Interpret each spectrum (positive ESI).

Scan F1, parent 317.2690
(55.0548,291) C4H7+; (57.0705,670) C4H9+
(67.0546,386) C5H7+; (69.0703,875) C5H9+
(71.0859,624) C5H11+; (81.0702,963) C6H9+
(83.0858,848) C6H11+; (85.1015,281)
(93.0697,187); (95.0857,1000) C7H11+
(97.1013,832) C7H13+; (107.0855,222)
(109.1014,780) C8H13+; (111.1170,393)
(119.0858,318); (121.1013,220)
(123.1169,337); (125.1332,128)
(133.1013,257); (135.1170,236)
(137.1330,194); (141.1278,273)
(147.1172,314); (149.1331,134)
(151.1126,161); (155.1433,241)
(161.1330,229); (163.1494,138)
(165.1282,141); (175.1483,166)
(179.1438,127); (245.2271,541)
(263.2371,344) C18H31O+ (loss of 3 H2O); (281.2481,196)
(299.1995,138); (299.2573,184)
Which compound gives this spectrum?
Tentative: 9,10-Dihydroxystearic acid (C18H36O4, [M+H]+), CCCCCCCCC(O)C(O)CCCCCCCC(=O)O, or a close isomer. Chain, branch and double-bond positions are not determined. (Lipids and lipid-like molecules > Fatty Acyls). tR 648 s.

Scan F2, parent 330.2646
(55.0548,120) C4H7+; (57.0341,107) C3H5O+
(67.0547,545) C5H7+; (69.0704,154) C5H9+
(71.0859,59) C5H11+; (79.0546,121) C6H7+
(81.0702,501) C6H9+; (83.0495,76) C5H7O+
(83.0858,135) C6H11+; (91.0544,83) C7H7+
(93.0700,254) C7H9+; (95.0493,70) C6H7O+
(95.0857,223) C7H11+; (97.1014,105) C7H13+
(105.0700,71) C8H9+; (107.0857,153) C8H11+
(109.1014,843) C8H13+; (111.0805,84) C7H11O+
(119.0858,194) C9H11+; (121.1014,157) C9H13+
(123.1171,161) C9H15+; (125.0963,97) C8H13O+
(133.1012,86) C10H13+; (135.1171,93) C10H15+
(137.0962,124) C9H13O+; (139.1118,179) C9H15O+
(147.1168,97) C11H15+; (149.1328,120) C11H17+
(155.1069,781) C9H15O2+; (161.1330,85) C12H17+
(173.1177,1000) C9H17O3+; (193.1223,66)
(195.1383,77); (211.1327,69)
(277.2163,281) C18H29O2+ (loss of 2 H2O + NH3); (295.2269,150) C18H31O3+ (loss of H2O + NH3)
What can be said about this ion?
Composition C18H36NO4+; not identified further. tR 634 s.

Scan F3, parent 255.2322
(55.0548,366) C4H7+; (57.0705,911) C4H9+
(60.0449,151); (67.0547,282) C5H7+
(69.0703,1000) C5H9+; (71.0495,116) C4H7O+
(71.0860,636) C5H11+; (79.0546,126) C6H7+
(81.0701,932) C6H9+; (83.0858,904) C6H11+
(85.0652,81) C5H9O+; (85.1014,409) C6H13+
(93.0700,388) C7H9+; (95.0857,740) C7H11+
(97.0650,382) C6H9O+; (97.1013,668) C7H13+
(107.0857,444) C8H11+; (109.1015,413) C8H13+
(111.0804,341) C7H11O+; (111.1171,213) C8H15+
(115.0757,156) C6H11O2+; (121.1014,700) C9H13+
(123.1170,364) C9H15+; (125.0963,320) C8H13O+
(135.1171,688) C10H15+; (137.1328,200) C10H17+
(139.1124,354) C9H15O+; (149.1328,734)
(153.1278,247) C10H17O+; (163.1481,502)
(167.1433,167) C11H19O+ (loss of C5H12O); (177.1640,112) C13H21+ (loss of C3H10O2)
(181.1589,114) C12H21O+ (loss of C4H10O); (219.2110,889) C16H27+ (loss of 2 H2O)
(237.2220,415) C16H29O+ (loss of H2O); (255.2307,85) C16H31O2+ (precursor)
What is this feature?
Composition C16H31O2+; not identified further. Likely class: Fatty Acyls. tR 658 s.

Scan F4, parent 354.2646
(60.0452,35); (67.0546,57) C5H7+
(81.0702,68) C6H9+; (93.0701,37)
(95.0853,40) C7H11+; (99.0810,30)
(100.1122,69) C6H14N+; (109.1017,122) C8H13+
(119.0855,43) C9H11+; (121.1009,60) C9H13+
(135.1169,46) C10H15+; (137.0961,127) C9H13O+
(154.1229,1000) C9H16NO+; (161.1326,32)
(167.1071,55) C10H15O2+; (172.1335,620) C9H18NO2+
(173.1169,36); (196.1336,551) C11H18NO2+
(214.1438,163) C11H20NO3+; (277.2166,129) C18H29O2+ (loss of C2H7NO2)
(294.2431,189) C18H32NO2+ (loss of C2H4O2); (295.2286,30)
(336.2534,111) C20H34NO3+ (loss of H2O); (354.2652,197) C20H36NO4+ (precursor)
Annotation?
Composition C20H36NO4+; not identified further. tR 626 s.

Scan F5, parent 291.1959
(57.0341,136) C3H5O+; (67.0547,32) C5H7+
(79.0546,45) C6H7+; (81.0701,81) C6H9+
(85.0651,56) C5H9O+; (91.0544,88) C7H7+
(93.0701,60) C7H9+; (95.0858,52) C7H11+
(105.0704,67) C8H9+; (107.0859,52) C8H11+
(109.0650,132) C7H9O+; (117.0700,68) C9H9+
(119.0858,73) C9H11+; (121.0651,46) C8H9O+
(123.0807,47) C8H11O+; (127.0753,53) C7H11O2+
(131.0861,109) C10H11+; (133.1015,48) C10H13+
(135.0809,111) C9H11O+; (135.1171,35) C10H15+
(143.0859,46) C11H11+; (145.1016,58) C11H13+
(147.0809,42) C10H11O+; (147.1176,45) C11H15+
(149.0959,63) C10H13O+; (157.1013,80) C12H13+
(161.0959,47) C11H13O+; (163.1126,45) C11H15O+
(171.1161,38) C13H15+; (173.1323,40) C13H17+
(175.1122,37) C12H15O+; (199.1482,61) C15H19+ (loss of C3H8O3)
(217.1589,94) C15H21O+ (loss of C3H6O2); (235.1695,92) C15H23O2+ (loss of C3H4O)
(273.1853,171) C18H25O2+ (loss of H2O); (291.1958,1000) C18H27O3+ (precursor)
Which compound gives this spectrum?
Composition C18H27O3+; not identified further. tR 634 s.

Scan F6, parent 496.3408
(60.0813,59) C3H10N+; (86.0966,188) C5H12N+
(104.1071,953) C5H14NO+; (125.0000,63) C2H6O4P+
(184.0736,1000) C5H15NO4P+; (478.3300,31)
(496.3406,84) C24H51NO7P+ (precursor)
Annotation?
Level 3: LPC 16:0 | C24H50NO7P | [M+H]+. The spectrum gives chain length, not branching or attachment site. tR 657 s.

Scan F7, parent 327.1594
(77.0060,39); (95.0160,140)
(197.0608,31); (207.0452,71)
(211.0765,36); (221.0611,51)
(225.0928,31); (235.1120,51) C17H15O+ (loss of C3H8O3)
(239.0708,310) C15H11O3+ (loss of C5H12O); (248.0841,39)
(253.0862,50) C16H13O3+ (loss of C4H10O); (254.0946,173) C16H14O3+•
(257.0811,429) C15H13O4+ (loss of C5H10); (263.1079,150) C18H15O2+ (loss of C2H8O2)
(271.0970,241) C16H15O4+ (loss of C4H8); (285.1134,60) C17H17O4+ (loss of C3H6)
(286.0886,47); (286.1205,1000) C17H18O4+•
(295.1347,67); (327.1597,37) C20H23O4+ (precursor)
Annotation?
Composition C20H23O4+; not identified further. tR 655 s.

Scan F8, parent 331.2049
(55.0548,253) C4H7+; (67.0546,449) C5H7+
(69.0703,302) C5H9+; (79.0545,320) C6H7+
(81.0702,613) C6H9+; (83.0858,146) C6H11+
(91.0544,202) C7H7+; (93.0701,557) C7H9+
(95.0857,927) C7H11+; (97.1014,288) C7H13+
(105.0700,183) C8H9+; (107.0857,466) C8H11+
(109.1015,363) C8H13+; (119.0856,284) C9H11+
(121.1013,480) C9H13+; (123.1169,98) C9H15+
(133.1015,382) C10H13+; (135.1170,334) C10H15+
(137.0966,145); (139.1118,146) C9H15O+
(145.1012,154) C11H13+; (147.1171,278) C11H15+
(149.1327,236) C11H17+; (159.1169,117) C12H15+
(161.1327,163) C12H17+; (163.1485,110) C12H19+
(171.1171,113); (175.1481,92)
(185.1328,110); (231.2109,92)
(241.1953,180); (249.2215,101)
(259.2058,291); (277.2165,741)
(295.1826,239) C18H28ClO+ (loss of 2 H2O); (313.1934,1000) C18H30ClO2+ (loss of H2O)
Which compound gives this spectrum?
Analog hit: FA 18:1;O2 | [M+H-H2O]+ | delta +33.9610 | +Cl -H. (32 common, 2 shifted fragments) That gives C18H32ClO3+. The scaffold is a hypothesis. tR 640 s.

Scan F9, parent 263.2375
(57.0705,116) C4H9+; (67.0548,271) C5H7+
(69.0704,112) C5H9+; (71.0860,73) C5H11+
(79.0546,55) C6H7+; (81.0702,486) C6H9+
(83.0858,95) C6H11+; (91.0546,108) C7H7+
(93.0701,151) C7H9+; (95.0857,449) C7H11+
(97.1013,88) C7H13+; (105.0700,115) C8H9+
(107.0858,185) C8H11+; (109.1014,345) C8H13+
(119.0858,225) C9H11+; (121.1014,264) C9H13+
(123.1172,126) C9H15+; (133.1012,288) C10H13+
(135.1173,162) C10H15+; (147.1170,219) C11H15+
(149.1331,105) C11H17+; (161.1330,185) C12H17+
(163.1482,79) C12H19+; (175.1483,110) C13H19+ (loss of C5H12O)
(199.0648,197); (217.0740,71)
(221.9633,55); (242.1185,54)
(245.2263,596) C18H29+ (loss of H2O); (263.2373,1000) C18H31O+ (precursor)
Annotation?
Composition C18H31O+; not identified further. Likely class: Fatty Acyls. tR 647 s.

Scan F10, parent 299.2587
(55.0548,231) C4H7+; (57.0705,735) C4H9+
(67.0547,385) C5H7+; (69.0703,592) C5H9+
(71.0860,786) C5H11+; (79.0546,97) C6H7+
(81.0702,1000) C6H9+; (83.0858,690) C6H11+
(85.1014,271) C6H13+; (93.0702,146) C7H9+
(95.0857,892) C7H11+; (97.1014,655) C7H13+
(107.0857,195) C8H11+; (109.1013,490) C8H13+
(111.1170,271) C8H15+; (119.0857,162) C9H11+
(121.1014,192) C9H13+; (123.1169,370) C9H15+
(133.1014,259) C10H13+; (135.1171,150) C10H15+
(137.0962,103) C9H13O+; (137.1327,153) C10H17+
(141.1275,276) C9H17O+; (147.1171,198) C11H15+
(149.1326,118) C11H17+; (151.1121,117) C10H15O+
(155.1433,298) C10H19O+; (161.1328,179) C12H17+
(163.1486,102) C12H19+; (165.1279,127)
(175.1485,125); (245.2269,402) C18H29+ (loss of 3 H2O)
(253.2534,131) C17H33O+ (loss of CH2O2); (263.2375,285) C18H31O+ (loss of 2 H2O)
(281.2477,162) C18H33O2+ (loss of H2O); (299.2582,250) C18H35O3+ (precursor)
Identity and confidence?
Composition C18H35O3+; not identified further. Likely class: Fatty Acyls. tR 646 s.

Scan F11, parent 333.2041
(50.0070,25); (55.0546,39) C4H7+
(67.0546,52) C5H7+; (81.0701,84) C6H9+
(87.0537,28); (91.0544,103) C7H7+
(93.0701,45) C7H9+; (95.0855,77) C7H11+
(121.1014,71) C9H13+; (131.0853,30) C10H11+
(133.1012,155) C10H13+; (135.0026,96)
(135.1172,61) C10H15+; (269.1068,65)
(277.2173,109); (315.1919,77)
(333.2042,1000) C18H30NaO4+ (precursor)
What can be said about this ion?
Composition C18H30NaO4+; not identified further. Another ion of the same compound would help confirm this. tR 642 s.

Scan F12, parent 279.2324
(55.0548,57) C4H7+; (67.0547,518) C5H7+
(69.0703,161) C5H9+; (79.0546,105) C6H7+
(81.0702,841) C6H9+; (83.0858,70) C6H11+
(91.0542,41) C7H7+; (93.0700,173) C7H9+
(95.0857,742) C7H11+; (97.0649,39) C6H9O+
(97.1015,45) C7H13+; (105.0698,46) C8H9+
(107.0857,109) C8H11+; (109.1014,344) C8H13+
(119.0857,44) C9H11+; (121.1014,162) C9H13+
(123.1170,196) C9H15+; (131.0859,55) C10H11+
(133.1017,56) C10H13+; (135.1170,145) C10H15+
(137.1328,197) C10H17+; (139.1118,37) C9H15O+
(145.1012,44) C11H13+; (147.1170,65) C11H15+
(149.1328,66) C11H17+; (151.1483,43) C11H19+
(159.1171,68); (161.1329,56) C12H17+
(163.1484,54) C12H19+; (173.1325,95)
(177.1282,52) C12H17O+; (187.1485,43)
(223.1692,34) C14H23O2+ (loss of C4H8); (243.2108,68) C18H27+ (loss of 2 H2O)
(261.2222,174) C18H29O+ (loss of H2O); (279.2324,1000) C18H31O2+ (precursor)
Best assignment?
Composition C18H31O2+; not identified further. Likely class: Fatty Acyls. tR 626 s.

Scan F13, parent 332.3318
(58.0657,142) C3H8N+; (91.0544,382) C7H7+
(240.2690,200) C16H34N+ (loss of C7H8); (332.3318,1000) C23H42N+ (precursor)
Identity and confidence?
[M]+ of C23H42N: Benzyl-dimethyl-tetradecylammonium, CCCCCCCCCCCCCC[N+](C)(C)Cc1ccccc1, or an isomer much like it. Likely class: Benzene and substituted derivatives. tR 631 s.
Structure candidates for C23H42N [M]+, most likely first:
- Benzyl-dimethyl-tetradecylammonium, CCCCCCCCCCCCCC[N+](C)(C)Cc1ccccc1: 0.97
- something else: 0.03

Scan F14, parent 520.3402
(60.0813,46) C3H10N+; (86.0967,205) C5H12N+
(104.1071,916) C5H14NO+; (124.9998,54) C2H6O4P+
(184.0736,1000) C5H15NO4P+; (520.3414,48) C26H51NO7P+ (precursor)
What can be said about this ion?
[M+H]+ of LPC 18:2, C26H50NO7P (rule-based lipid annotation). The chain is known only by its carbons and double bonds. tR 647 s.

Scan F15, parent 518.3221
(86.0967,158) C5H12N+; (104.1072,1000) C5H14NO+
(146.9819,99) C2H5NaO4P+; (313.2752,59) C19H37O3+
(459.2489,189) C21H41NaO7P+ (loss of C3H9N); (518.3225,50) C24H50NNaO7P+ (precursor)
What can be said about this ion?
[M+Na]+ of LPC 16:0, C24H50NO7P; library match, given at the level the spectrum supports. Belongs to lysophosphatidylcholine. tR 657 s.

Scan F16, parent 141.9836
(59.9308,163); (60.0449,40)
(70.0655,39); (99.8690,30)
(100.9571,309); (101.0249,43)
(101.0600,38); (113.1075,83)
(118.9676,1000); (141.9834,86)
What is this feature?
No annotation. tR 626 s.

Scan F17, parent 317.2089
(54.9484,17); (57.0705,45) C4H9+
(67.0549,46) C5H7+; (69.0704,59) C5H9+
(71.0860,34) C5H11+; (81.0702,55) C6H9+
(83.0858,83) C6H11+; (95.0856,82) C7H11+
(97.1013,68) C7H13+; (107.0858,38) C8H11+
(109.1014,47) C8H13+; (111.1171,39) C8H15+
(116.0929,19); (119.0853,23) C9H11+
(123.1169,29) C9H15+; (130.0595,27)
(133.1017,27) C10H13+; (141.1279,23) C9H17O+
(147.1172,28) C11H15+; (149.0960,39) C10H13O+
(163.1477,24) C12H19+; (245.2270,39)
(253.1121,39); (263.2389,43)
(299.1982,173) C18H28NaO2+ (loss of H2O); (317.2100,1000) C18H30NaO3+ (precursor)
Best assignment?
Composition C18H30NaO3+; not identified further. Another ion of the same compound would help confirm this. tR 649 s.

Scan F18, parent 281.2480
(55.0549,399) C4H7+; (57.0705,418) C4H9+
(67.0547,303) C5H7+; (69.0703,998) C5H9+
(71.0860,346) C5H11+; (81.0702,760) C6H9+
(83.0858,1000) C6H11+; (85.1013,155) C6H13+
(91.0542,115) C7H7+; (93.0701,177) C7H9+
(95.0857,755) C7H11+; (97.1014,823) C7H13+
(105.0701,199) C8H9+; (107.0857,254) C8H11+
(109.1015,466) C8H13+; (111.0806,107) C7H11O+
(111.1170,360) C8H15+; (119.0858,214) C9H11+
(121.1012,233) C9H13+; (123.0807,135) C8H11O+
(123.1170,275) C9H15+; (133.1014,356) C10H13+
(135.1169,181) C10H15+; (137.0964,159) C9H13O+
(137.1327,133) C10H17+; (147.1171,334) C11H15+
(149.1328,151) C11H17+; (151.1120,151) C10H15O+
(161.1328,296); (165.1278,146) C11H17O+
(175.1487,189); (179.1430,133) C12H19O+
(193.1586,105) C13H21O+ (loss of C5H12O); (245.2267,441) C18H29+ (loss of 2 H2O)
(263.2373,298) C18H31O+ (loss of H2O); (281.2473,265) C18H33O2+ (precursor)
Best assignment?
Composition C18H33O2+; not identified further. Likely class: Fatty Acyls. tR 647 s.

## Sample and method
Acquired on: Q Exactive
Run details: material: Pickles; method: reverse phase C18, positive ESI, Q Exactive; extract: methanol-water 1:1
Study: Burger ingredients common human diet
